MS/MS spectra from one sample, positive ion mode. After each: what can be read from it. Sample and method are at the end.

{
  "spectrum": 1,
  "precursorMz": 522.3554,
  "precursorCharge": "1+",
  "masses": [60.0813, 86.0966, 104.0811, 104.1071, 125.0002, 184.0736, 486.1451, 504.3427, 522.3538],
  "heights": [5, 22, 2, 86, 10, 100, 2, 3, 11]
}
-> Level 3: LPC 18:1 | C26H52NO7P | [M+H]+. The chain is known only by its carbons and double bonds. Retention time: 6.4 min.
Peaks:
  522.3538 precursor
  184.0736 C5H15NO4P+
  125.0002 C2H6O4P+
  104.1071 C5H14NO+
  86.0966 C5H12N+
  60.0813 C3H10N+

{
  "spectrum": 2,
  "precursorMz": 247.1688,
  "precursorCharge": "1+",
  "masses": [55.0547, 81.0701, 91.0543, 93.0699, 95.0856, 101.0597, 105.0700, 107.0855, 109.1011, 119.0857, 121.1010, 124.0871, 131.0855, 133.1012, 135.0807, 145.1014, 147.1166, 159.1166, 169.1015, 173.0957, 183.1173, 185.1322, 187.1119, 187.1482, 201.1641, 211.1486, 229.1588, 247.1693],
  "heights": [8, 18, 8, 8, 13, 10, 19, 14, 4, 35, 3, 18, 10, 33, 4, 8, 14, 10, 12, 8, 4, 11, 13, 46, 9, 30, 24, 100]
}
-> The ion is C16H23O2+. Retention time: 5.7 min.
Peaks:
  247.1693 precursor
  229.1588 C16H21O+ (H2O lost)
  211.1486 C16H19+ (2 H2O lost)
  201.1641 C15H21+ (CH2O2 lost)
  187.1482 C14H19+ (C2H4O2 lost)
  187.1119 C13H15O+ (C3H8O lost)
  185.1322 C14H17+ (C2H6O2 lost)
  183.1173 C14H15+ (C2H8O2 lost)
  173.0957 C12H13O+ (C4H10O lost)
  169.1015 C13H13+ (C3H10O2 lost)
  159.1166 C12H15+ (C4H8O2 lost)
  147.1166 C11H15+
  145.1014 C11H13+
  135.0807 C9H11O+
  133.1012 C10H13+
  131.0855 C10H11+
  121.1010 C9H13+
  119.0857 C9H11+
  109.1011 C8H13+
  107.0855 C8H11+
  105.0700 C8H9+
  101.0597 C5H9O2+
  95.0856 C7H11+
  93.0699 C7H9+
  91.0543 C7H7+
  81.0701 C6H9+
  55.0547 C4H7+

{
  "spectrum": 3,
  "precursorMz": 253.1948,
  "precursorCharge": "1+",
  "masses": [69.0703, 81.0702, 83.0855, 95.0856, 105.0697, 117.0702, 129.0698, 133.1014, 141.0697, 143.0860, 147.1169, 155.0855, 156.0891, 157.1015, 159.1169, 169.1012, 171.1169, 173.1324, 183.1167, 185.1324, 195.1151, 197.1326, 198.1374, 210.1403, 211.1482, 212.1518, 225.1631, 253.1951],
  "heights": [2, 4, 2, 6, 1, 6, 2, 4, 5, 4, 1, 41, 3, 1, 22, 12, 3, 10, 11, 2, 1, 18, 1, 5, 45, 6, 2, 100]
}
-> The ion is C19H25+. Retention time: 5.9 min.
Peaks:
  253.1951 precursor
  211.1482 C16H19+ (C3H6 lost)
  210.1403 C16H18+•
  197.1326 C15H17+ (C4H8 lost)
  185.1324 C14H17+ (C5H8 lost)
  183.1167 C14H15+ (C5H10 lost)
  173.1324 C13H17+ (C6H8 lost)
  171.1169 C13H15+ (C6H10 lost)
  169.1012 C13H13+ (C6H12 lost)
  159.1169 C12H15+ (C7H10 lost)
  155.0855 C12H11+ (C7H14 lost)
  143.0860 C11H11+
  141.0697 C11H9+
  133.1014 C10H13+
  129.0698 C10H9+
  117.0702 C9H9+
  95.0856 C7H11+
  81.0702 C6H9+

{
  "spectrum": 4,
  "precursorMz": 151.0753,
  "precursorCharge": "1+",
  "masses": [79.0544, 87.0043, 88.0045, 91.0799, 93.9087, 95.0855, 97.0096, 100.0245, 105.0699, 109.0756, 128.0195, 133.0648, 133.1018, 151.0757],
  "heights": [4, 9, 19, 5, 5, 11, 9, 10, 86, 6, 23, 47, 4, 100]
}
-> C9H11O2+; most likely C9H10O2 as [M+H]+. No structure assigned. Retention time: 6.1 min.
Peaks:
  151.0757 precursor
  133.0648 C9H9O+ (H2O lost)
  105.0699 C8H9+ (CH2O2 lost)
  95.0855 C7H11+ (C2O2 lost)
  79.0544 C6H7+ (C3H4O2 lost)
Structure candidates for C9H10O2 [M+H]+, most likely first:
  Hydrocinnamic acid, O=C(O)CCc1ccccc1: 30%
  CC(=O)c1cc(C)ccc1O: 5%
  not listed: 65%

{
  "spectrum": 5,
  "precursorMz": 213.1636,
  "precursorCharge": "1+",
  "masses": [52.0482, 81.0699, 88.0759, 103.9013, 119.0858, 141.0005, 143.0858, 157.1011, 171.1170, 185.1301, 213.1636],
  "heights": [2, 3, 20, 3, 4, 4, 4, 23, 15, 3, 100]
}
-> The ion is C16H21+. Retention time: 5.8 min.
Peaks:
  213.1636 precursor
  171.1170 C13H15+ (C3H6 lost)
  157.1011 C12H13+ (C4H8 lost)
  143.0858 C11H11+ (C5H10 lost)
  119.0858 C9H11+ (C7H10 lost)
  81.0699 C6H9+
Structure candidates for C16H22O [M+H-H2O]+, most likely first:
  1,4a-dimethyl-2,3,4,9,10,10a-hexahydrophenanthren-1-ol, CC1(O)CCCC2(C)c3ccccc3CCC12: 13%
  1,1,4a-trimethyl-3,4,9,9a-tetrahydro-2H-fluoren-9-ol, CC1(C)CCCC2(C)c3ccccc3C(O)C12: 7%
  2,4a-dimethyl-1,3,4,9,10,10a-hexahydrophenanthren-2-ol, CC1(O)CCC2(C)c3ccccc3CCC2C1: 5%
  not listed: 75%

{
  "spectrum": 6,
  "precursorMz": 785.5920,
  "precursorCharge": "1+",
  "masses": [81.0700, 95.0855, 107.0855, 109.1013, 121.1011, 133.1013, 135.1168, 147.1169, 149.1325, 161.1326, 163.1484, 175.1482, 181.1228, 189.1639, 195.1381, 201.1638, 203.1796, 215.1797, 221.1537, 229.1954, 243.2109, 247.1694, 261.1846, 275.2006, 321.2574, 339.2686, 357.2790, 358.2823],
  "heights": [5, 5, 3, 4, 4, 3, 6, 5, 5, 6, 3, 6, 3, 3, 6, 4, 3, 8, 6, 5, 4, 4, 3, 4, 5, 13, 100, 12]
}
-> The ion is C48H81O8+. Likely class: Steroids and steroid derivatives. Retention time: 5.8 min.
Peaks:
  357.2790 C24H37O2+
  339.2686 C24H35O+
  321.2574 C24H33+
  247.1694 C16H23O2+
  243.2109 C18H27+
  229.1954 C17H25+
  221.1537 C14H21O2+
  215.1797 C16H23+
  195.1381 C12H19O2+
  175.1482 C13H19+
  161.1326 C12H17+
  149.1325 C11H17+
  147.1169 C11H15+
  135.1168 C10H15+
  121.1011 C9H13+
  95.0855 C7H11+
  81.0700 C6H9+
Structure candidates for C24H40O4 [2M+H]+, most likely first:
  Deoxycholic acid, CC(CCC(=O)O)C1CCC2C3CCC4CC(O)CCC4(C)C3CC(O)C12C: 30%
  ChenoDeoxyCholic acid, CC(CCC(=O)O)C1CCC2C3C(O)CC4CC(O)CCC4(C)C3CCC12C: 13%
  Hyodeoxycholic acid, CC(CCC(=O)O)C1CCC2C3CC(O)C4CC(O)CCC4(C)C3CCC12C: 5%
  CC(CCC(=O)O)C1CCC2C3CCC4CC(O)CCC4(C)C3C(O)CC12C: 4%
  1beta,3alpha-Dihydroxy-5beta-cholan-24-oic Acid, CC(CCC(=O)O)C1CCC2C3CCC4CC(O)CC(O)C4(C)C3CCC12C: 3%
  not listed: 45%

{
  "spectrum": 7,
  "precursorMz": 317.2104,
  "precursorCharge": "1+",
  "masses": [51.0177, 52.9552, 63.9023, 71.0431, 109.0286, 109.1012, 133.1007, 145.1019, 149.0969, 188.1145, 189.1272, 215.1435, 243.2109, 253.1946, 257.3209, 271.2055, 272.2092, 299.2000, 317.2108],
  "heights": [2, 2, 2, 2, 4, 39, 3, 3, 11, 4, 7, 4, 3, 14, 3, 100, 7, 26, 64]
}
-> C20H29O3+; most likely C20H28O3 as [M+H]+. No structure assigned. Retention time: 6.2 min.
Peaks:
  317.2108 precursor
  299.2000 C20H27O2+ (H2O lost)
  271.2055 C19H27O+ (CH2O2 lost)
  253.1946 C19H25+ (CH2O2 + H2O lost)
  215.1435 C15H19O+
  189.1272 C13H17O+
  149.0969 C10H13O+
  109.1012 C8H13+
  109.0286 C6H5O2+
Structure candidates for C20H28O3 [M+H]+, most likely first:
  CC(C)C1=CCC2C(=CCC3C(C)(C(=O)O)CCCC23C)C1=O: 9%
  C=CC1(C)CC2CCC3C(C)(C(=O)O)CCCC3(C)C2=CC1=O: 8%
  7-oxo-13-epi-pimara-8,15-dien-18-oic acid, C=CC1(C)CCC2=C(C1)C(=O)CC1C(C)(C(=O)O)CCCC21C: 8%
  Gibberellin A12 aldehyde, C=C1CC23CC1CCC2C1(C)CCCC(C)(C(=O)O)C1C3C=O: 4%
  CC(C)C1=CC2=CCC3C(C)(C(=O)O)CCCC3(C)C2CC1=O: 4%
  not listed: 67%

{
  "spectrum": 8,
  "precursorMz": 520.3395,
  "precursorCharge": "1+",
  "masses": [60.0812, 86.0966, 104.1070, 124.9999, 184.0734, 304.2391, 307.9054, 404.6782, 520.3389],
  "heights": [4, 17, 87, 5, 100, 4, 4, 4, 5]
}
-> LPC 18:2, C26H50NO7P, [M+H]+; lysophosphatidylcholine by its class-specific fragments. Retention time: 6.0 min.
Peaks:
  520.3389 precursor
  184.0734 C5H15NO4P+
  124.9999 C2H6O4P+
  104.1070 C5H14NO+
  86.0966 C5H12N+
  60.0812 C3H10N+

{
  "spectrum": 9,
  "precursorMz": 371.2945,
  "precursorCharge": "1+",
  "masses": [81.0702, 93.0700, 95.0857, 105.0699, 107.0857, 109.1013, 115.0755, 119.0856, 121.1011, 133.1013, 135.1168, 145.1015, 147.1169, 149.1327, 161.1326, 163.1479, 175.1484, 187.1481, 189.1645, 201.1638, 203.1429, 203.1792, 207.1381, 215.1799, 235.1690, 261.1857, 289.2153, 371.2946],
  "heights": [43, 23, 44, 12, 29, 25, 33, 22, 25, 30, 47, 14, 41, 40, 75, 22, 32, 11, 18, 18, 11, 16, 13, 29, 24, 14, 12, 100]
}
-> The ion is C25H39O2+. Likely class: Steroids and steroid derivatives. Retention time: 6.0 min.
Peaks:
  371.2946 precursor
  289.2153 C19H29O2+ (C6H10 lost)
  261.1857 C17H25O2+
  235.1690 C15H23O2+
  215.1799 C16H23+
  207.1381 C13H19O2+
  203.1792 C15H23+
  203.1429 C14H19O+
  201.1638 C15H21+
  189.1645 C14H21+
  187.1481 C14H19+
  175.1484 C13H19+
  163.1479 C12H19+
  161.1326 C12H17+
  149.1327 C11H17+
  147.1169 C11H15+
  145.1015 C11H13+
  135.1168 C10H15+
  133.1013 C10H13+
  121.1011 C9H13+
  119.0856 C9H11+
  115.0755 C6H11O2+
  109.1013 C8H13+
  107.0857 C8H11+
  105.0699 C8H9+
  95.0857 C7H11+
  93.0700 C7H9+
  81.0702 C6H9+

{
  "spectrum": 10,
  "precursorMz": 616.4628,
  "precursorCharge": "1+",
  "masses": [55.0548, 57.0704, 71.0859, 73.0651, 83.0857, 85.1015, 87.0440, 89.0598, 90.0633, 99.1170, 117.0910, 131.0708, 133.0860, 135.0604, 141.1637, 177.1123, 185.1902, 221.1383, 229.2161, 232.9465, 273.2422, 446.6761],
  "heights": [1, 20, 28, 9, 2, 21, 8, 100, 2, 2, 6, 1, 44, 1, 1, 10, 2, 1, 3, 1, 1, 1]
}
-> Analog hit: Polidocanol | CCCCCCCCCCCCOCCOCCOCCOCCOCCOCCOCCOCCOCCO | [M+NH4]+ | delta +15.9949 | +O. That gives C30H62O11 ([M+NH4]+). Likely change: an extra oxygen (hydroxylated or oxidized form). The formula is firmer than the structure. Retention time: 6.3 min.
Peaks:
  273.2422 C16H33O3+
  229.2161 C14H29O2+
  221.1383 C10H21O5+
  185.1902 C12H25O+
  177.1123 C8H17O4+
  133.0860 C6H13O3+
  131.0708 C6H11O3+
  117.0910 C6H13O2+
  99.1170 C7H15+
  89.0598 C4H9O2+
  87.0440 C4H7O2+
  85.1015 C6H13+
  83.0857 C6H11+
  73.0651 C4H9O+
  71.0859 C5H11+
  57.0704 C4H9+
  55.0548 C4H7+

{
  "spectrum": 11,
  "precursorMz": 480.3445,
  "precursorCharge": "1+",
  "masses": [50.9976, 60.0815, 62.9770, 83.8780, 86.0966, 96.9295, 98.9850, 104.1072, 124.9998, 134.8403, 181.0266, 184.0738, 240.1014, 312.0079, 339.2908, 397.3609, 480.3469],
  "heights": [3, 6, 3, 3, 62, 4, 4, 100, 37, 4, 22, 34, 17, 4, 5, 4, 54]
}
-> C24H51NO6P+; most likely C24H50NO6P as [M+H]+. No structure assigned. Likely class: Glycerophospholipids. Retention time: 6.4 min.
Peaks:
  480.3469 precursor
  339.2908 C21H39O3+
  184.0738 C5H15NO4P+
  181.0266 C5H10O5P+
  124.9998 C2H6O4P+
  104.1072 C5H14NO+
  98.9850 H4O4P+
  86.0966 C5H12N+
  60.0815 C3H10N+

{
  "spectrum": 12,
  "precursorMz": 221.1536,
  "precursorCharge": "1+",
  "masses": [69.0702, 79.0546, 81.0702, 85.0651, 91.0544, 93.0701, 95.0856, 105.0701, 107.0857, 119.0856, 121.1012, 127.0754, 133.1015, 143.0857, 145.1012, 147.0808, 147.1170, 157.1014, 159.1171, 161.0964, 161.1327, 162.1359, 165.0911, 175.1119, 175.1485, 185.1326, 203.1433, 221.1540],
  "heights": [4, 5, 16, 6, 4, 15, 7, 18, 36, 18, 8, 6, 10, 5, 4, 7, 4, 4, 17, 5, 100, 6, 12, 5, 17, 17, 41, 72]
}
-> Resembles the [M+H-H2O]+ spectrum of Walleminone (C=C1CC(O)C(O)C(C)C(=O)CC2C1CC2(C)C, m/z 235.1693); the precursor differs by -CH2. That gives C14H21O2+. The link is tentative. Retention time: 5.7 min.
Peaks:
  221.1540 precursor
  203.1433 C14H19O+ (H2O lost)
  185.1326 C14H17+ (2 H2O lost)
  175.1485 C13H19+ (CH2O2 lost)
  175.1119 C12H15O+ (C2H6O lost)
  165.0911 C10H13O2+ (C4H8 lost)
  161.1327 C12H17+ (C2H4O2 lost)
  161.0964 C11H13O+ (C3H8O lost)
  159.1171 C12H15+ (C2H6O2 lost)
  157.1014 C12H13+ (C2H8O2 lost)
  147.1170 C11H15+ (C3H6O2 lost)
  147.0808 C10H11O+ (C4H10O lost)
  145.1012 C11H13+ (C3H8O2 lost)
  143.0857 C11H11+ (C3H10O2 lost)
  133.1015 C10H13+ (C4H8O2 lost)
  127.0754 C7H11O2+ (C7H10 lost)
  121.1012 C9H13+
  119.0856 C9H11+
  107.0857 C8H11+
  105.0701 C8H9+
  95.0856 C7H11+
  93.0701 C7H9+
  91.0544 C7H7+
  81.0702 C6H9+
  79.0546 C6H7+
  69.0702 C5H9+

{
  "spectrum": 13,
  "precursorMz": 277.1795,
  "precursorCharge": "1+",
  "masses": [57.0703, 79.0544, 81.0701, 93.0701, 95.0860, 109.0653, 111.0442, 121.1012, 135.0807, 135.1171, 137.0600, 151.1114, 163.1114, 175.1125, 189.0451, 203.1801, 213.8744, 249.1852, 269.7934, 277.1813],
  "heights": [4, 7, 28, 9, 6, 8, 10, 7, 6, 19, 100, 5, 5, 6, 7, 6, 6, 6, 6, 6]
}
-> The ion is C17H25O3+. Retention time: 5.8 min.
Peaks:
  277.1813 precursor
  249.1852 C16H25O2+ (CO lost)
  203.1801 C15H23+ (C2H2O3 lost)
  175.1125 C12H15O+
  163.1114 C11H15O+
  151.1114 C10H15O+
  137.0600 C8H9O2+
  135.1171 C10H15+
  135.0807 C9H11O+
  121.1012 C9H13+
  111.0442 C6H7O2+
  109.0653 C7H9O+
  95.0860 C7H11+
  93.0701 C7H9+
  81.0701 C6H9+
  79.0544 C6H7+
  57.0703 C4H9+

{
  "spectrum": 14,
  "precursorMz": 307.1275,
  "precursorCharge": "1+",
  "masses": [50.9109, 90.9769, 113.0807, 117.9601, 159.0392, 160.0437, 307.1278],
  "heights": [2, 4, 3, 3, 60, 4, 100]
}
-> Unassigned. Retention time: 5.9 min.

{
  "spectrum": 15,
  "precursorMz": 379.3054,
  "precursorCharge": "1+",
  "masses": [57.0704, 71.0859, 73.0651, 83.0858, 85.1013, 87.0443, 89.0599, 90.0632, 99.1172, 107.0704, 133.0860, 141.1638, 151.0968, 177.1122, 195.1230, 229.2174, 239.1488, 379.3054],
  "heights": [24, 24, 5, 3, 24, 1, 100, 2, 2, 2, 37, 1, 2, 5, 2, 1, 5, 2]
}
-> The ion is C20H43O6+. Likely class: Organooxygen compounds. Retention time: 6.3 min.
Peaks:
  379.3054 precursor
  239.1488 C10H23O6+
  177.1122 C8H17O4+
  133.0860 C6H13O3+
  89.0599 C4H9O2+
  85.1013 C6H13+
  73.0651 C4H9O+
  71.0859 C5H11+
  57.0704 C4H9+

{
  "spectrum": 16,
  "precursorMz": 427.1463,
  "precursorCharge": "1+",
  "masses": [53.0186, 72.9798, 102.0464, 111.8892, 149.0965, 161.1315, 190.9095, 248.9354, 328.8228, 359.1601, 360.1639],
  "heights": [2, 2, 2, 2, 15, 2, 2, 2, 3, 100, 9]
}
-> Unassigned. Retention time: 6.1 min.

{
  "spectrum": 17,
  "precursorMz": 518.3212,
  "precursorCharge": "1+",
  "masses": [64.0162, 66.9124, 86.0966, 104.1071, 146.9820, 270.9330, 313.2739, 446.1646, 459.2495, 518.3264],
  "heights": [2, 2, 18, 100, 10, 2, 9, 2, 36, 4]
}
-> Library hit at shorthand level: LPC 16:0 | C24H50NO7P | [M+Na]+. Retention time: 6.2 min.
Peaks:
  518.3264 precursor
  459.2495 C21H41NaO7P+ (C3H9N lost)
  313.2739 C19H37O3+
  146.9820 C2H5NaO4P+
  104.1071 C5H14NO+
  86.0966 C5H12N+

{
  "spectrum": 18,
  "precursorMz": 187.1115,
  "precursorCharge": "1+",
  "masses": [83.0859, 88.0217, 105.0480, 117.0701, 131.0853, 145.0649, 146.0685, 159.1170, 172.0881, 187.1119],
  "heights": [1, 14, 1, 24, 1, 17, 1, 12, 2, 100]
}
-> The ion is C13H15O+. Retention time: 6.1 min.
Peaks:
  187.1119 precursor
  159.1170 C12H15+ (CO lost)
  145.0649 C10H9O+ (C3H6 lost)
  131.0853 C10H11+ (C3H4O lost)
  117.0701 C9H9+ (C4H6O lost)
  83.0859 C6H11+

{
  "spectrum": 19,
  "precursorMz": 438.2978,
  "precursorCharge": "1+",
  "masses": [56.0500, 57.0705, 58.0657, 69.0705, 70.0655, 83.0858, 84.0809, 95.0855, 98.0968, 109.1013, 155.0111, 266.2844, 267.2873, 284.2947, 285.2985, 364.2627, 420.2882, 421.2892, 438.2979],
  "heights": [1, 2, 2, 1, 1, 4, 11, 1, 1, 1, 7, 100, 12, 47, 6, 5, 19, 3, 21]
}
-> [M+H]+ of LPE O-16:1, C21H44NO6P; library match, given at the level the spectrum supports. Belongs to ether lysophosphatidylethanolamine. Retention time: 6.4 min.
Peaks:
  438.2979 precursor
  420.2882 C21H43NO5P+ (H2O lost)
  364.2627 C18H39NO4P+ (C3H6O2 lost)
  284.2947 C18H38NO+
  266.2844 C18H36N+
  155.0111 C3H8O5P+
  98.0968 C6H12N+
  95.0855 C7H11+
  84.0809 C5H10N+
  83.0858 C6H11+

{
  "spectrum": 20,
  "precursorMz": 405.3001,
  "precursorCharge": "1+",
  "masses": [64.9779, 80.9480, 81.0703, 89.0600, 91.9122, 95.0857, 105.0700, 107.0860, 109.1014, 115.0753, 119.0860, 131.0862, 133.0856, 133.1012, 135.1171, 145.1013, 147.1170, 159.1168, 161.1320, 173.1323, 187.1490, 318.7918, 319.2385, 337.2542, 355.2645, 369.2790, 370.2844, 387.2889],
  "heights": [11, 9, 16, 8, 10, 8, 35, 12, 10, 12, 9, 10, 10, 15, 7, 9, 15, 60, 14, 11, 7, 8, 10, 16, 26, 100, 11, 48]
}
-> Level 3: C25H40O4 | [M+H]+ | COC(=O)CCC(C)C1CCC2C3CC(=O)C4CC(O)CCC4(C)C3CCC12C or isomer. Retention time: 6.3 min.
Peaks:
  387.2889 C25H39O3+ (H2O lost)
  369.2790 C25H37O2+ (2 H2O lost)
  355.2645 C24H35O2+ (CH6O2 lost)
  337.2542 C24H33O+ (CH8O3 lost)
  187.1490 C14H19+
  173.1323 C13H17+
  161.1320 C12H17+
  159.1168 C12H15+
  147.1170 C11H15+
  145.1013 C11H13+
  135.1171 C10H15+
  133.1012 C10H13+
  131.0862 C10H11+
  119.0860 C9H11+
  115.0753 C6H11O2+
  109.1014 C8H13+
  107.0860 C8H11+
  105.0700 C8H9+
  95.0857 C7H11+
  81.0703 C6H9+

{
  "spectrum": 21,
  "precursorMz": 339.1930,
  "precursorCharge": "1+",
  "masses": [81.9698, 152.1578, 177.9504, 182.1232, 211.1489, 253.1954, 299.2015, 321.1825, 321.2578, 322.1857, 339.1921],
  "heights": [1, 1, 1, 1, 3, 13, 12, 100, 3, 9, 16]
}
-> C20H28NaO3+; most likely C20H28O3 as [M+Na]+. No structure assigned. Retention time: 5.9 min.
Peaks:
  339.1921 precursor
  321.1825 C20H26NaO2+ (H2O lost)
  299.2015 C20H27O2+ (HNaO lost)
  253.1954 C19H25+ (CH3NaO3 lost)
Structure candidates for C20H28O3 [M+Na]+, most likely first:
  CC(C)(O)c1ccc2c(c1)CCC1C(C)(C(=O)O)CCCC21C: 47%
  CC(C)c1ccc2c(c1)C(O)CC1C(C)(C(=O)O)CCCC21C: 10%
  not listed: 43%

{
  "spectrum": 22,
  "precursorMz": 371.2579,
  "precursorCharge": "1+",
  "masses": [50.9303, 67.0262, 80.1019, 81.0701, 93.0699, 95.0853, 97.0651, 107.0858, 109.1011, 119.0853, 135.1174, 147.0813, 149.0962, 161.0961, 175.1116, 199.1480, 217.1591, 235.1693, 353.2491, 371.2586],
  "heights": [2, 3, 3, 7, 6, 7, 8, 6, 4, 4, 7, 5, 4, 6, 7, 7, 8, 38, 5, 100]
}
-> The ion is C24H35O3+. Likely class: Steroids and steroid derivatives. Retention time: 6.2 min.
Peaks:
  371.2586 precursor
  353.2491 C24H33O2+ (H2O lost)
  235.1693 C15H23O2+
  217.1591 C15H21O+
  199.1480 C15H19+
  175.1116 C12H15O+
  161.0961 C11H13O+
  149.0962 C10H13O+
  147.0813 C10H11O+
  135.1174 C10H15+
  119.0853 C9H11+
  109.1011 C8H13+
  107.0858 C8H11+
  97.0651 C6H9O+
  95.0853 C7H11+
  93.0699 C7H9+
  81.0701 C6H9+

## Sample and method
Species: Rattus norvegicus
Instrument: Q Exactive
Preparation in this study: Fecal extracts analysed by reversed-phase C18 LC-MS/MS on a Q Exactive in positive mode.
This injection: material: feces; treatment: control diet; setting: chronic disruption of rhythms
Data set: ONR Primary - Rat - fecal
Keywords: ONR, Stool, metabolomics, sleep, GNPS
Repository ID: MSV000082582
